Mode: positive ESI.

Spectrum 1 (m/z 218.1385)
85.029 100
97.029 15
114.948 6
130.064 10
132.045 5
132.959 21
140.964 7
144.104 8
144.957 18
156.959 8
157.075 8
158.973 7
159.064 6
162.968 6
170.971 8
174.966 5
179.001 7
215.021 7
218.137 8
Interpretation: Composition C10H20NO4+; not identified further. Elutes at 0.4 min.
Peak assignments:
- 85.029 = C4H5O2+
- 97.029 = C5H5O2+
- 130.064 = C9H8N+ loss of CH12O4
- 159.064 = C7H11O4+ loss of C3H9N
- 218.137 = C10H20NO4+ precursor

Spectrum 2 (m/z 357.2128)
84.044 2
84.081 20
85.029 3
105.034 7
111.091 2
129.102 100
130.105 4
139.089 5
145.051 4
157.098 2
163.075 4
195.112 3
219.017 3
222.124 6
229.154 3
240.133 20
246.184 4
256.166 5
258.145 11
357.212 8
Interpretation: Composition C16H29N4O5+; not identified further. Elutes at 0.6 min.
Peak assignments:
- 84.081 = C5H10N+
- 105.034 = C7H5O+
- 129.102 = C6H13N2O+
- 163.075 = C10H11O2+
- 222.124 = C11H16N3O2+
- 256.166 = C12H22N3O3+
- 258.145 = C11H20N3O4+ loss of C5H9NO
- 357.212 = C16H29N4O5+ precursor
Possible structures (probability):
- Glu-Lys-Val, CC(C)C(NC(=O)C(CCCCN)NC(=O)C(N)CCC(=O)O)C(=O)O as [M+H-H2O]+: 17%
- CC(C)C(NC(=O)C(CCCCN)NC(=O)C1CCC(=O)N1)C(=O)O as [M+H]+ (in silico): 11%
- other: 72%

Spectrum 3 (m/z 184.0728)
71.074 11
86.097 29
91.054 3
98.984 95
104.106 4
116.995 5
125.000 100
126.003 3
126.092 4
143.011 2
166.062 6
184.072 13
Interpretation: Putatively Phosphocholine (C5H14NO4P, [M+H]+): P(=O)([O-])(O)OCC[N+](C)(C)C. Elutes at 0.3 min.
Peak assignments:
- 86.097 = C5H12N+ loss of H3PO4
- 98.984 = H4O4P+ loss of C5H11N
- 104.106 = C5H14NO+ choline
- 125.000 = C2H6O4P+ loss of C3H9N
- 184.072 = C5H15NO4P+ precursor

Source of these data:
Sample origin: Homo sapiens
Mass spectrometer: maXis
Preparation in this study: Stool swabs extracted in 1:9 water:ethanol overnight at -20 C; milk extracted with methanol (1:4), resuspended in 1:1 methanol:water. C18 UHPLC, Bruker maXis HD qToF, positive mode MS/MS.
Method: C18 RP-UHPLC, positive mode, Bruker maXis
Clinical group: preterm infant
Material: milk feed
Data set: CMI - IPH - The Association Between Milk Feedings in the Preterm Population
